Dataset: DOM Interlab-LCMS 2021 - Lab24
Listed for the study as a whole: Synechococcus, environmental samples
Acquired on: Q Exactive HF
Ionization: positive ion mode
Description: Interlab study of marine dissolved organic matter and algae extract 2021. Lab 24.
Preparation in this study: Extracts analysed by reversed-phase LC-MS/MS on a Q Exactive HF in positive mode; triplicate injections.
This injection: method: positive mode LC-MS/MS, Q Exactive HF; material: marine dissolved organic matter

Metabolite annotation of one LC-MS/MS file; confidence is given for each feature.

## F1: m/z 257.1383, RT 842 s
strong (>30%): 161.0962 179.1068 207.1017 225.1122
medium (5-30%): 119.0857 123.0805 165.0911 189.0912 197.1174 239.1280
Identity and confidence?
Ion C13H21O5+, likely [M+H]+ of C13H20O5; structure open.
Peak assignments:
- m/z 119.0857 C9H11+
- m/z 123.0805 C8H11O+
- m/z 161.0962 C11H13O+ (loss of C2H8O4)
- m/z 165.0911 C10H13O2+ (loss of C3H8O3)
- m/z 179.1068 C11H15O2+ (loss of C2H6O3)
- m/z 189.0912 C12H13O2+ (loss of CH8O3)
- m/z 197.1174 C11H17O3+ (loss of C2H4O2)
- m/z 207.1017 C12H15O3+ (loss of CH6O2)
- m/z 225.1122 C12H17O4+ (loss of CH4O)
- m/z 239.1280 C13H19O4+ (loss of H2O)

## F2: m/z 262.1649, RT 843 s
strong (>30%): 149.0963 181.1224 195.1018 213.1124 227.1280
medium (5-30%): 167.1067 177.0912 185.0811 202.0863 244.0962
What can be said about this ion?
Ion C12H24NO5+, likely [M+NH4]+ of C12H20O5; structure open.
Peak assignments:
- m/z 149.0963 C10H13O+
- m/z 167.1067 C10H15O2+ (loss of C2H9NO3)
- m/z 177.0912 C11H13O2+ (loss of CH11NO3)
- m/z 181.1224 C11H17O2+ (loss of CH7NO3)
- m/z 185.0811 C9H13O4+ (loss of C3H11NO)
- m/z 195.1018 C11H15O3+ (loss of CH9NO2)
- m/z 213.1124 C11H17O4+ (loss of CH7NO)
- m/z 227.1280 C12H19O4+ (loss of H2O + NH3)

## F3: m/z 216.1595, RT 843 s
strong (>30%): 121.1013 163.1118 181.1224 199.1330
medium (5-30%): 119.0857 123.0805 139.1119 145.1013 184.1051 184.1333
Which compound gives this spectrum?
Ion C11H22NO3+, likely [M+NH4]+ of C11H18O3; structure open.
Peak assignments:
- m/z 119.0857 C9H11+ (loss of C2H11NO3)
- m/z 121.1013 C9H13+ (loss of C2H9NO3)
- m/z 123.0805 C8H11O+ (loss of C3H11NO2)
- m/z 139.1119 C9H15O+ (loss of C2H7NO2)
- m/z 145.1013 C11H13+ (loss of H9NO3)
- m/z 163.1118 C11H15O+ (loss of 2 H2O + NH3)
- m/z 181.1224 C11H17O2+ (loss of H2O + NH3)
- m/z 184.1333 C10H18NO2+ (loss of CH4O)
- m/z 199.1330 C11H19O3+ (loss of NH3)
Structure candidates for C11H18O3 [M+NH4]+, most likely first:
- 0.30 5-(6-oxoheptyl)oxolan-2-one, CC(=O)CCCCCC1CCC(=O)O1
- 0.12 undecane-2,5,10-trione, CC(=O)CCCCC(=O)CCC(C)=O
- 0.04 CC(=O)CCCCC1OC(=O)CC1C (in silico)
- 0.54 something else

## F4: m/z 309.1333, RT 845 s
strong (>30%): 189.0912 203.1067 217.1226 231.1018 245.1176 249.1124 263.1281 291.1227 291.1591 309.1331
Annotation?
Ion C16H21O6+, likely [M+H]+ of C16H20O6; structure open.
Peak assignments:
- m/z 189.0912 C12H13O2+
- m/z 203.1067 C13H15O2+
- m/z 217.1226 C14H17O2+ (loss of C2H4O4)
- m/z 231.1018 C14H15O3+ (loss of C2H6O3)
- m/z 245.1176 C15H17O3+ (loss of CH2O2 + H2O)
- m/z 249.1124 C14H17O4+ (loss of C2H4O2)
- m/z 263.1281 C15H19O4+ (loss of CH2O2)
- m/z 291.1227 C16H19O5+ (loss of H2O)
- m/z 309.1331 precursor

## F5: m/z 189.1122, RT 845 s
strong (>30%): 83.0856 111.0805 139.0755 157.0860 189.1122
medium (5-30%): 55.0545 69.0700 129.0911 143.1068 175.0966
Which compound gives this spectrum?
Composition C9H17O4+; not identified further.
Peak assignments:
- m/z 55.0545 C4H7+
- m/z 69.0700 C5H9+
- m/z 83.0856 C6H11+
- m/z 111.0805 C7H11O+ (loss of C2H6O3)
- m/z 129.0911 C7H13O2+ (loss of C2H4O2)
- m/z 139.0755 C8H11O2+ (loss of CH6O2)
- m/z 143.1068 C8H15O2+ (loss of CH2O2)
- m/z 157.0860 C8H13O3+ (loss of CH4O)
- m/z 175.0966 C8H15O4+ (loss of CH2)
- m/z 189.1122 precursor

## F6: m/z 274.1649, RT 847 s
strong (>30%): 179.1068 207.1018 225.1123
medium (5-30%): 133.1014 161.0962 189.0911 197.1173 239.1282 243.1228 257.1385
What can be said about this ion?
Composition C13H24NO5+; not identified further.
Peak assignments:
- m/z 133.1014 C10H13+
- m/z 161.0962 C11H13O+
- m/z 179.1068 C11H15O2+ (loss of C2H9NO3)
- m/z 189.0911 C12H13O2+ (loss of CH11NO3)
- m/z 197.1173 C11H17O3+ (loss of C2H7NO2)
- m/z 207.1018 C12H15O3+ (loss of CH9NO2)
- m/z 225.1123 C12H17O4+ (loss of CH7NO)
- m/z 239.1282 C13H19O4+ (loss of H2O + NH3)
- m/z 243.1228 C12H19O5+ (loss of CH5N)
- m/z 257.1385 C13H21O5+ (loss of NH3)

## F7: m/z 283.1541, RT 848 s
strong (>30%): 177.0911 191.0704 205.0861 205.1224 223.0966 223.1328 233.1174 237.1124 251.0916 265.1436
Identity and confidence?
Ion C15H23O5+, likely [M+H]+ of C15H22O5; structure open.
Peak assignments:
- m/z 177.0911 C11H13O2+
- m/z 205.0861 C12H13O3+ (loss of C3H10O2)
- m/z 205.1224 C13H17O2+ (loss of C2H6O3)
- m/z 223.0966 C12H15O4+ (loss of C3H8O)
- m/z 223.1328 C13H19O3+ (loss of C2H4O2)
- m/z 233.1174 C14H17O3+ (loss of CH6O2)
- m/z 237.1124 C13H17O4+ (loss of C2H6O)
- m/z 265.1436 C15H21O4+ (loss of H2O)

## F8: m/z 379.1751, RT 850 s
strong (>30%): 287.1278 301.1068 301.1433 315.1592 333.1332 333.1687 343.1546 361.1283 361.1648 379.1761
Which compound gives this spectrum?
Ion C20H27O7+, likely [M+H]+ of C20H26O7; structure open.
Peak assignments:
- m/z 287.1278 C17H19O4+ (loss of C3H8O3)
- m/z 301.1068 C17H17O5+ (loss of C3H10O2)
- m/z 301.1433 C18H21O4+ (loss of C2H6O3)
- m/z 315.1592 C19H23O4+ (loss of CH2O2 + H2O)
- m/z 333.1332 C18H21O6+ (loss of C2H6O)
- m/z 343.1546 C20H23O5+ (loss of 2 H2O)
- m/z 361.1648 C20H25O6+ (loss of H2O)
- m/z 379.1761 precursor

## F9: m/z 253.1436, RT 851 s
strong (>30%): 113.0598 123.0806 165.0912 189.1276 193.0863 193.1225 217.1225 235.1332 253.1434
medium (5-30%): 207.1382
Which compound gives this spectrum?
Composition C14H21O4+; not identified further.
Peak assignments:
- m/z 113.0598 C6H9O2+
- m/z 123.0806 C8H11O+
- m/z 165.0912 C10H13O2+ (loss of C4H8O2)
- m/z 189.1276 C13H17O+ (loss of CH2O2 + H2O)
- m/z 193.0863 C11H13O3+ (loss of C3H8O)
- m/z 193.1225 C12H17O2+ (loss of C2H4O2)
- m/z 207.1382 C13H19O2+ (loss of CH2O2)
- m/z 217.1225 C14H17O2+ (loss of 2 H2O)
- m/z 235.1332 C14H19O3+ (loss of H2O)
- m/z 253.1434 precursor

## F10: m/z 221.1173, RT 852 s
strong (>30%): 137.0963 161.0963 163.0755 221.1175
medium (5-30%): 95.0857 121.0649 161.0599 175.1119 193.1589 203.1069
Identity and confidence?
Composition C13H17O3+; not identified further.
Peak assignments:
- m/z 95.0857 C7H11+
- m/z 121.0649 C8H9O+
- m/z 137.0963 C9H13O+ (loss of C4H4O2)
- m/z 161.0599 C10H9O2+ (loss of C3H8O)
- m/z 161.0963 C11H13O+ (loss of C2H4O2)
- m/z 163.0755 C10H11O2+ (loss of C3H6O)
- m/z 175.1119 C12H15O+ (loss of CH2O2)
- m/z 203.1069 C13H15O2+ (loss of H2O)
- m/z 221.1175 precursor

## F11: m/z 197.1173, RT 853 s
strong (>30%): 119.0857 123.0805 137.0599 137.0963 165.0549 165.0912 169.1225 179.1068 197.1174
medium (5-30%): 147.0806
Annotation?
Level 3: related to the [M+H]+ ion of Methyl jasmonate, CCC=CCC1C(=O)CCC1CC(=O)OC, with -C2H4 (-28.0313 Da). That gives C11H16O3 ([M+H]+). Treat the relationship as a lead only.
Peak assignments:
- m/z 119.0857 C9H11+ (loss of C2H6O3)
- m/z 123.0805 C8H11O+ (loss of C3H6O2)
- m/z 137.0599 C8H9O2+ (loss of C3H8O)
- m/z 137.0963 C9H13O+ (loss of C2H4O2)
- m/z 147.0806 C10H11O+ (loss of CH6O2)
- m/z 165.0912 C10H13O2+ (loss of CH4O)
- m/z 179.1068 C11H15O2+ (loss of H2O)
- m/z 197.1174 precursor

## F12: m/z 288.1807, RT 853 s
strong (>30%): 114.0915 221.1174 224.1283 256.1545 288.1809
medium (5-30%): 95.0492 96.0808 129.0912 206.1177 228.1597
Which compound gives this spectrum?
Composition C14H26NO5+; not identified further.
Peak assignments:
- m/z 95.0492 C6H7O+
- m/z 96.0808 C6H10N+
- m/z 114.0915 C6H12NO+
- m/z 129.0912 C7H13O2+
- m/z 206.1177 C12H16NO2+ (loss of C2H10O3)
- m/z 221.1174 C13H17O3+ (loss of CH9NO2)
- m/z 224.1283 C12H18NO3+ (loss of C2H8O2)
- m/z 228.1597 C12H22NO3+ (loss of C2H4O2)
- m/z 256.1545 C13H22NO4+ (loss of CH4O)
- m/z 288.1809 precursor

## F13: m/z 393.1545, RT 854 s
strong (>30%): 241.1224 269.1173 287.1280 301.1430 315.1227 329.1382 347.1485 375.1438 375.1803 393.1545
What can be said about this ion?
Ion C20H25O8+, likely [M+H]+ of C20H24O8; structure open.
Peak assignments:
- m/z 241.1224 C16H17O2+
- m/z 269.1173 C17H17O3+
- m/z 287.1280 C17H19O4+
- m/z 301.1430 C18H21O4+ (loss of C2H4O4)
- m/z 315.1227 C18H19O5+ (loss of C2H6O3)
- m/z 329.1382 C19H21O5+ (loss of CH2O2 + H2O)
- m/z 347.1485 C19H23O6+ (loss of CH2O2)
- m/z 375.1438 C20H23O7+ (loss of H2O)
- m/z 393.1545 precursor

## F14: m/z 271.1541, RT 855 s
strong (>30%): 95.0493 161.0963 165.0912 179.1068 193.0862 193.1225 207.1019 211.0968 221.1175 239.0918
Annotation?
Ion C14H23O5+, likely [M+H]+ of C14H22O5; structure open.
Peak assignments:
- m/z 95.0493 C6H7O+
- m/z 161.0963 C11H13O+
- m/z 165.0912 C10H13O2+
- m/z 179.1068 C11H15O2+ (loss of C3H8O3)
- m/z 193.0862 C11H13O3+ (loss of C3H10O2)
- m/z 193.1225 C12H17O2+ (loss of C2H6O3)
- m/z 207.1019 C12H15O3+ (loss of C2H8O2)
- m/z 211.0968 C11H15O4+ (loss of C3H8O)
- m/z 221.1175 C13H17O3+ (loss of CH6O2)

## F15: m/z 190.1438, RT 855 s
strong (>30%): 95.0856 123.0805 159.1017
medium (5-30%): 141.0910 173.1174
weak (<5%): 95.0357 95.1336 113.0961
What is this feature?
Composition C9H20NO3+; not identified further.
Peak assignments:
- m/z 95.0856 C7H11+ (loss of C2H9NO3)
- m/z 113.0961 C7H13O+ (loss of C2H7NO2)
- m/z 123.0805 C8H11O+ (loss of CH9NO2)
- m/z 141.0910 C8H13O2+ (loss of CH7NO)
- m/z 159.1017 C8H15O3+ (loss of CH5N)
- m/z 173.1174 C9H17O3+ (loss of NH3)

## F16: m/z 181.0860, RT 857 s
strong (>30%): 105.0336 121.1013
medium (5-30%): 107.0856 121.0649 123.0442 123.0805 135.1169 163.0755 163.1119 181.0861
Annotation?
Composition C10H13O3+; not identified further.
Peak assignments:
- m/z 105.0336 C7H5O+ (loss of C3H8O2)
- m/z 107.0856 C8H11+ (loss of C2H2O3)
- m/z 121.0649 C8H9O+ (loss of C2H4O2)
- m/z 123.0442 C7H7O2+ (loss of C3H6O)
- m/z 123.0805 C8H11O+ (loss of C2H2O2)
- m/z 163.0755 C10H11O2+ (loss of H2O)
- m/z 181.0861 precursor

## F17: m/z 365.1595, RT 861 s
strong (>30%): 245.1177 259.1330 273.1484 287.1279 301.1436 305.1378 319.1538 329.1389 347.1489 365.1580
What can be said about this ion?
Ion C19H25O7+, likely [M+H]+ of C19H24O7; structure open.
Peak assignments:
- m/z 245.1177 C15H17O3+
- m/z 259.1330 C16H19O3+
- m/z 273.1484 C17H21O3+ (loss of C2H4O4)
- m/z 287.1279 C17H19O4+ (loss of C2H6O3)
- m/z 301.1436 C18H21O4+ (loss of CH2O2 + H2O)
- m/z 305.1378 C17H21O5+ (loss of C2H4O2)
- m/z 319.1538 C18H23O5+ (loss of CH2O2)
- m/z 329.1389 C19H21O5+ (loss of 2 H2O)
- m/z 347.1489 C19H23O6+ (loss of H2O)
- m/z 365.1580 precursor

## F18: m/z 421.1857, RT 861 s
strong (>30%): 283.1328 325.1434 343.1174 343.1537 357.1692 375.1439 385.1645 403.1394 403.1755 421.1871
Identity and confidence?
Ion C22H29O8+, likely [M+H]+ of C22H28O8; structure open.
Peak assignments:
- m/z 283.1328 C18H19O3+
- m/z 325.1434 C20H21O4+ (loss of C2H8O4)
- m/z 343.1174 C19H19O6+ (loss of C3H10O2)
- m/z 343.1537 C20H23O5+ (loss of C2H6O3)
- m/z 357.1692 C21H25O5+ (loss of CH2O2 + H2O)
- m/z 375.1439 C20H23O7+ (loss of C2H6O)
- m/z 385.1645 C22H25O6+ (loss of 2 H2O)
- m/z 403.1755 C22H27O7+ (loss of H2O)
- m/z 421.1871 precursor

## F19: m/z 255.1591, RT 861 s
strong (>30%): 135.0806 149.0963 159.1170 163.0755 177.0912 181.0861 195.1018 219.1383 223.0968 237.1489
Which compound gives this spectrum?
Ion C14H23O4+, likely [M+H]+ of C14H22O4; structure open.
Peak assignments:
- m/z 135.0806 C9H11O+
- m/z 149.0963 C10H13O+
- m/z 159.1170 C12H15+ (loss of C2H8O4)
- m/z 177.0912 C11H13O2+ (loss of C3H10O2)
- m/z 181.0861 C10H13O3+ (loss of C4H10O)
- m/z 195.1018 C11H15O3+ (loss of C3H8O)
- m/z 219.1383 C14H19O2+ (loss of 2 H2O)
- m/z 237.1489 C14H21O3+ (loss of H2O)

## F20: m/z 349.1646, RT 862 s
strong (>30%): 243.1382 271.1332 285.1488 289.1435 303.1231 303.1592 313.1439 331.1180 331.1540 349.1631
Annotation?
Composition C19H25O6+; not identified further.
Peak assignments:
- m/z 243.1382 C16H19O2+
- m/z 271.1332 C17H19O3+ (loss of C2H6O3)
- m/z 285.1488 C18H21O3+ (loss of CH2O2 + H2O)
- m/z 289.1435 C17H21O4+ (loss of C2H4O2)
- m/z 303.1231 C17H19O5+ (loss of C2H6O)
- m/z 303.1592 C18H23O4+ (loss of CH2O2)
- m/z 313.1439 C19H21O4+ (loss of 2 H2O)
- m/z 331.1540 C19H23O5+ (loss of H2O)
- m/z 349.1631 precursor

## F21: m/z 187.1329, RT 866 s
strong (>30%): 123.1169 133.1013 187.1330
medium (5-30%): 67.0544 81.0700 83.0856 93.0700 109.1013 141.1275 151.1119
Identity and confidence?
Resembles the [M+H]+ spectrum of 3-hydroxy-8-undecenoic acid (CCC=CCCCCC(O)CC(=O)O, m/z 201.1485); the precursor differs by -CH2. Likely C10H18O3, observed as [M+H]+. Probably one CH2 fewer (demethylated form or lower homolog); the site is not known. The formula is firmer than the structure.
Peak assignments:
- m/z 67.0544 C5H7+
- m/z 81.0700 C6H9+
- m/z 83.0856 C6H11+
- m/z 93.0700 C7H9+ (loss of C3H10O3)
- m/z 109.1013 C8H13+ (loss of C2H6O3)
- m/z 123.1169 C9H15+ (loss of CH2O2 + H2O)
- m/z 133.1013 C10H13+ (loss of 3 H2O)
- m/z 141.1275 C9H17O+ (loss of CH2O2)
- m/z 151.1119 C10H15O+ (loss of 2 H2O)
- m/z 187.1330 precursor

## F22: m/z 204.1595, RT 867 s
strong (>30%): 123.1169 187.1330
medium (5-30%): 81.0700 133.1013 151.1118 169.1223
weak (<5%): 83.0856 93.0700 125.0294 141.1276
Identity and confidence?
Composition C10H22NO3+; not identified further.
Peak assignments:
- m/z 81.0700 C6H9+
- m/z 83.0856 C6H11+
- m/z 123.1169 C9H15+ (loss of CH7NO3)
- m/z 133.1013 C10H13+ (loss of H9NO3)
- m/z 141.1276 C9H17O+ (loss of CH5NO2)
- m/z 151.1118 C10H15O+ (loss of 2 H2O + NH3)
- m/z 169.1223 C10H17O2+ (loss of H2O + NH3)
- m/z 187.1330 C10H19O3+ (loss of NH3)

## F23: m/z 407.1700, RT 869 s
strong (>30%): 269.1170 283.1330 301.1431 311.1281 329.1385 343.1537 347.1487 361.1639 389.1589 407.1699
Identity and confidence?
Ion C21H27O8+, likely [M+H]+ of C21H26O8; structure open.
Peak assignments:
- m/z 269.1170 C17H17O3+
- m/z 283.1330 C18H19O3+
- m/z 301.1431 C18H21O4+
- m/z 311.1281 C19H19O4+ (loss of C2H8O4)
- m/z 329.1385 C19H21O5+ (loss of C2H6O3)
- m/z 343.1537 C20H23O5+ (loss of CH2O2 + H2O)
- m/z 347.1487 C19H23O6+ (loss of C2H4O2)
- m/z 361.1639 C20H25O6+ (loss of CH2O2)
- m/z 389.1589 C21H25O7+ (loss of H2O)
- m/z 407.1699 precursor

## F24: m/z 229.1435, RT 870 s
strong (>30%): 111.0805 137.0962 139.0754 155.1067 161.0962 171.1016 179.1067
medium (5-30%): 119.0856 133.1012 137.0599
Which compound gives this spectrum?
Composition C12H21O4+; not identified further.
Peak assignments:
- m/z 111.0805 C7H11O+
- m/z 119.0856 C9H11+
- m/z 133.1012 C10H13+ (loss of C2H8O4)
- m/z 137.0962 C9H13O+ (loss of C3H8O3)
- m/z 139.0754 C8H11O2+ (loss of C4H10O2)
- m/z 155.1067 C9H15O2+ (loss of C3H6O2)
- m/z 161.0962 C11H13O+ (loss of CH8O3)
- m/z 171.1016 C9H15O3+ (loss of C3H6O)
- m/z 179.1067 C11H15O2+ (loss of CH6O2)

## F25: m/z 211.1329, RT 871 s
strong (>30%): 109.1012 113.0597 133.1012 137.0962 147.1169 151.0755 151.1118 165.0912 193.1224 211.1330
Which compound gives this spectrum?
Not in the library, but it fragments like Methyl jasmonate (CCC=CCC1C(=O)CCC1CC(=O)OC) offset by -14.0157 = -CH2. Ion C12H19O3+, neutral C12H18O3. Treat the relationship as a lead only.
Peak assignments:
- m/z 109.1012 C8H13+
- m/z 133.1012 C10H13+ (loss of C2H6O3)
- m/z 137.0962 C9H13O+ (loss of C3H6O2)
- m/z 147.1169 C11H15+ (loss of CH2O2 + H2O)
- m/z 151.0755 C9H11O2+ (loss of C3H8O)
- m/z 151.1118 C10H15O+ (loss of C2H4O2)
- m/z 165.0912 C10H13O2+ (loss of C2H6O)
- m/z 193.1224 C12H17O2+ (loss of H2O)
- m/z 211.1330 precursor

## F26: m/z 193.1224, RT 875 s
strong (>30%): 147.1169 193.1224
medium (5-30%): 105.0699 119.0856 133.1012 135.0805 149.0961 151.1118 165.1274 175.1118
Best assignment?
Composition C12H17O2+; not identified further.
Peak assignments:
- m/z 105.0699 C8H9+ (loss of C4H8O2)
- m/z 119.0856 C9H11+ (loss of C3H6O2)
- m/z 133.1012 C10H13+ (loss of C2H4O2)
- m/z 135.0805 C9H11O+ (loss of C3H6O)
- m/z 147.1169 C11H15+ (loss of CH2O2)
- m/z 149.0961 C10H13O+ (loss of C2H4O)
- m/z 151.1118 C10H15O+ (loss of C2H2O)
- m/z 165.1274 C11H17O+ (loss of CO)
- m/z 175.1118 C12H15O+ (loss of H2O)
- m/z 193.1224 precursor

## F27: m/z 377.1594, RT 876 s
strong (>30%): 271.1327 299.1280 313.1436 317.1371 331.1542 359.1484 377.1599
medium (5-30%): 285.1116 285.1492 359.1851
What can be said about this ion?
Ion C20H25O7+, likely [M+H]+ of C20H24O7; structure open.
Peak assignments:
- m/z 271.1327 C17H19O3+
- m/z 285.1116 C17H17O4+ (loss of C3H8O3)
- m/z 285.1492 C18H21O3+ (loss of C2H4O4)
- m/z 299.1280 C18H19O4+ (loss of C2H6O3)
- m/z 313.1436 C19H21O4+ (loss of CH2O2 + H2O)
- m/z 331.1542 C19H23O5+ (loss of CH2O2)
- m/z 359.1484 C20H23O6+ (loss of H2O)
- m/z 377.1599 precursor

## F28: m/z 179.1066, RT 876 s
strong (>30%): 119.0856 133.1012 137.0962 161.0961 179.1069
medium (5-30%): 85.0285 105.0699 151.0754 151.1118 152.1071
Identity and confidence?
Composition C11H15O2+; not identified further.
Peak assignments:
- m/z 85.0285 C4H5O2+ (loss of C7H10)
- m/z 105.0699 C8H9+ (loss of C3H6O2)
- m/z 119.0856 C9H11+ (loss of C2H4O2)
- m/z 133.1012 C10H13+ (loss of CH2O2)
- m/z 137.0962 C9H13O+ (loss of C2H2O)
- m/z 151.0754 C9H11O2+ (loss of C2H4)
- m/z 151.1118 C10H15O+ (loss of CO)
- m/z 161.0961 C11H13O+ (loss of H2O)
- m/z 179.1069 precursor

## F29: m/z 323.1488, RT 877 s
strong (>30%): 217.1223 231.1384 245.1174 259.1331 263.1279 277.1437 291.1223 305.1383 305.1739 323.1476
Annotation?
Composition C17H23O6+; not identified further.
Peak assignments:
- m/z 217.1223 C14H17O2+
- m/z 231.1384 C15H19O2+ (loss of C2H4O4)
- m/z 245.1174 C15H17O3+ (loss of C2H6O3)
- m/z 259.1331 C16H19O3+ (loss of CH2O2 + H2O)
- m/z 263.1279 C15H19O4+ (loss of C2H4O2)
- m/z 277.1437 C16H21O4+ (loss of CH2O2)
- m/z 291.1223 C16H19O5+ (loss of CH4O)
- m/z 305.1383 C17H21O5+ (loss of H2O)
- m/z 323.1476 precursor

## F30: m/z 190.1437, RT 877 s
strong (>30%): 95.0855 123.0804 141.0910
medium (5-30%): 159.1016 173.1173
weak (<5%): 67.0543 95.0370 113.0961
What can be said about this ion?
Composition C9H20NO3+; not identified further.
Peak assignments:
- m/z 95.0855 C7H11+ (loss of C2H9NO3)
- m/z 123.0804 C8H11O+ (loss of CH9NO2)
- m/z 141.0910 C8H13O2+ (loss of CH7NO)
- m/z 159.1016 C8H15O3+ (loss of CH5N)
- m/z 173.1173 C9H17O3+ (loss of NH3)

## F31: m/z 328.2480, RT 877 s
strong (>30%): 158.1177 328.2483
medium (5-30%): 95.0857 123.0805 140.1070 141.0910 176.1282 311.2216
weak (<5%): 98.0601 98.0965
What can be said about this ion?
C18H33NO4, [M+H]+: CC(C)CC1NC(=O)CCCCCCCC(C)OC(=O)CC1O or an isomer (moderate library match).
Peak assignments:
- m/z 123.0805 C8H11O+
- m/z 140.1070 C8H14NO+
- m/z 158.1177 C8H16NO2+
- m/z 176.1282 C8H18NO3+
- m/z 328.2483 precursor

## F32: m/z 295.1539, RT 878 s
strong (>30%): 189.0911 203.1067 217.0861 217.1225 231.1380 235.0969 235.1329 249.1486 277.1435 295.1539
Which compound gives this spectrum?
Composition C16H23O5+; not identified further.
Peak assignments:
- m/z 189.0911 C12H13O2+
- m/z 203.1067 C13H15O2+ (loss of C3H8O3)
- m/z 217.0861 C13H13O3+ (loss of C3H10O2)
- m/z 217.1225 C14H17O2+ (loss of C2H6O3)
- m/z 231.1380 C15H19O2+ (loss of CH2O2 + H2O)
- m/z 235.0969 C13H15O4+ (loss of C3H8O)
- m/z 235.1329 C14H19O3+ (loss of C2H4O2)
- m/z 249.1486 C15H21O3+ (loss of CH2O2)
- m/z 277.1435 C16H21O4+ (loss of H2O)
- m/z 295.1539 precursor

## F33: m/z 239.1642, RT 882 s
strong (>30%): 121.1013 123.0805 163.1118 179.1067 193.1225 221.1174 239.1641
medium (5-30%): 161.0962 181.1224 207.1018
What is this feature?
Composition C14H23O3+; not identified further.
Peak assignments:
- m/z 121.1013 C9H13+
- m/z 123.0805 C8H11O+
- m/z 161.0962 C11H13O+ (loss of C3H10O2)
- m/z 163.1118 C11H15O+ (loss of C3H8O2)
- m/z 179.1067 C11H15O2+ (loss of C3H8O)
- m/z 181.1224 C11H17O2+ (loss of C3H6O)
- m/z 193.1225 C12H17O2+ (loss of C2H6O)
- m/z 239.1641 precursor

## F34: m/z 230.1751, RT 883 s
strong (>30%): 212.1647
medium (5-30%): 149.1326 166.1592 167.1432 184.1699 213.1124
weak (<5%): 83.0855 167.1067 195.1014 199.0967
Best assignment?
Ion C12H24NO3+, likely [M+H]+ of C12H23NO3; structure open. Class: Fatty Acyls.
Peak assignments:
- m/z 83.0855 C6H11+
- m/z 149.1326 C11H17+ (loss of CH7NO3)
- m/z 166.1592 C11H20N+ (loss of CH2O2 + H2O)
- m/z 167.1067 C10H15O2+ (loss of C2H9NO)
- m/z 167.1432 C11H19O+ (loss of CH5NO2)
- m/z 184.1699 C11H22NO+ (loss of CH2O2)
- m/z 212.1647 C12H22NO2+ (loss of H2O)
Structure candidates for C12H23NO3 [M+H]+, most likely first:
- 0.21 12-amino-12-oxododecanoic acid, NC(=O)CCCCCCCCCCC(=O)O (in silico)
- 0.79 something else

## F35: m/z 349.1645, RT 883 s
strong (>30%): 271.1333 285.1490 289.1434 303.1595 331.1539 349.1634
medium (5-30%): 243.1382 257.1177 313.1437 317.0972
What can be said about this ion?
Composition C19H25O6+; not identified further.
Peak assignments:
- m/z 243.1382 C16H19O2+
- m/z 257.1177 C16H17O3+ (loss of C3H8O3)
- m/z 271.1333 C17H19O3+ (loss of C2H6O3)
- m/z 285.1490 C18H21O3+ (loss of CH2O2 + H2O)
- m/z 289.1434 C17H21O4+ (loss of C2H4O2)
- m/z 303.1595 C18H23O4+ (loss of CH2O2)
- m/z 313.1437 C19H21O4+ (loss of 2 H2O)
- m/z 331.1539 C19H23O5+ (loss of H2O)
- m/z 349.1634 precursor

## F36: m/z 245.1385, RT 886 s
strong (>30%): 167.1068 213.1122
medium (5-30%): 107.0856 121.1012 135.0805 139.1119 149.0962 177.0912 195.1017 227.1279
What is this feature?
Ion C12H21O5+, likely [M+H]+ of C12H20O5; structure open.
Peak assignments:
- m/z 107.0856 C8H11+
- m/z 121.1012 C9H13+
- m/z 135.0805 C9H11O+
- m/z 139.1119 C9H15O+
- m/z 149.0962 C10H13O+ (loss of C2H8O4)
- m/z 167.1068 C10H15O2+ (loss of C2H6O3)
- m/z 177.0912 C11H13O2+ (loss of CH8O3)
- m/z 195.1017 C11H15O3+ (loss of CH6O2)
- m/z 213.1122 C11H17O4+ (loss of CH4O)
- m/z 227.1279 C12H19O4+ (loss of H2O)

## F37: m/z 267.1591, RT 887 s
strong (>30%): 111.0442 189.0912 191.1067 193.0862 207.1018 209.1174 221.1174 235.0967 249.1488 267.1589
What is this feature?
Composition C15H23O4+; not identified further.
Peak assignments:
- m/z 111.0442 C6H7O2+
- m/z 189.0912 C12H13O2+ (loss of C3H10O2)
- m/z 191.1067 C12H15O2+ (loss of C3H8O2)
- m/z 193.0862 C11H13O3+ (loss of C4H10O)
- m/z 207.1018 C12H15O3+ (loss of C3H8O)
- m/z 209.1174 C12H17O3+ (loss of C3H6O)
- m/z 221.1174 C13H17O3+ (loss of C2H6O)
- m/z 249.1488 C15H21O3+ (loss of H2O)
- m/z 267.1589 precursor

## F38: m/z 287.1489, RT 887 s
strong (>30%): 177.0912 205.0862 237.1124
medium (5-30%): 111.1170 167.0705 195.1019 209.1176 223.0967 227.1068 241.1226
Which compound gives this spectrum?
Ion C14H23O6+, likely [M+H]+ of C14H22O6; structure open.
Peak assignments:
- m/z 111.1170 C8H15+
- m/z 167.0705 C9H11O3+
- m/z 177.0912 C11H13O2+
- m/z 195.1019 C11H15O3+ (loss of C3H8O3)
- m/z 205.0862 C12H13O3+ (loss of C2H10O3)
- m/z 209.1176 C12H17O3+ (loss of C2H6O3)
- m/z 223.0967 C12H15O4+ (loss of C2H8O2)
- m/z 237.1124 C13H17O4+ (loss of CH6O2)
